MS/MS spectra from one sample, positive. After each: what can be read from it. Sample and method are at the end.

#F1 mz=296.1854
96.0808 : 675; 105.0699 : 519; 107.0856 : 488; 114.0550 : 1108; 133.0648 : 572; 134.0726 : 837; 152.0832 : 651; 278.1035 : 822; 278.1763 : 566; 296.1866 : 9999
The ion is C16H26NO4+. Elutes at 180 s.
Peak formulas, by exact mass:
  m/z 96.0808 C6H10N+
  m/z 105.0699 C8H9+
  m/z 107.0856 C8H11+
  m/z 114.0550 C5H8NO2+
  m/z 133.0648 C9H9O+
  m/z 134.0726 C9H10O+•
  m/z 152.0832 C9H12O2+•
  m/z 278.1763 C16H24NO3+
  m/z 296.1866 C16H26NO4+ (precursor)

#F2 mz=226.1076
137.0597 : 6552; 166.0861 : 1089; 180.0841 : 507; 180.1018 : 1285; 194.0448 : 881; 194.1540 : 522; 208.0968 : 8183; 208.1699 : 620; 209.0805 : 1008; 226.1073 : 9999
C11H16NO4+; most likely C11H15NO4 as [M+H]+. No structure assigned. Elutes at 191 s.
Peak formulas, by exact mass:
  m/z 137.0597 C8H9O2+
  m/z 166.0861 C9H12NO2+
  m/z 180.1018 C10H14NO2+
  m/z 208.0968 C11H14NO3+
  m/z 209.0805 C11H13O4+
  m/z 226.1073 C11H16NO4+ (precursor)

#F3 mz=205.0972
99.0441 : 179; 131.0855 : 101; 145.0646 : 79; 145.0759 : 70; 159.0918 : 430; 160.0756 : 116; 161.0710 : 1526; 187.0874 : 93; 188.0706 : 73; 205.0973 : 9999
The ion is C11H13N2O2+. Elutes at 193 s.
Peak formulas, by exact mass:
  m/z 99.0441 C5H7O2+
  m/z 131.0855 C10H11+
  m/z 145.0646 C10H9O+
  m/z 145.0759 C9H9N2+
  m/z 159.0918 C10H11N2+
  m/z 160.0756 C10H10NO+
  m/z 161.0710 C9H9N2O+
  m/z 187.0874 C11H11N2O+
  m/z 188.0706 C11H10NO2+
  m/z 205.0973 C11H13N2O2+ (precursor)

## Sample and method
Source given for the study: environmental samples
MS platform: Q Exactive
Study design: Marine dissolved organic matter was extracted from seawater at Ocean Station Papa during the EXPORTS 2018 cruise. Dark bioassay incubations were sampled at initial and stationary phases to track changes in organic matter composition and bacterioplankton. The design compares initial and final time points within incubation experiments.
Sample: setting: dark incubation experiment; extract: PPL solid-phase extraction, methanol eluate; material: seawater dissolved organic matter extract
Project: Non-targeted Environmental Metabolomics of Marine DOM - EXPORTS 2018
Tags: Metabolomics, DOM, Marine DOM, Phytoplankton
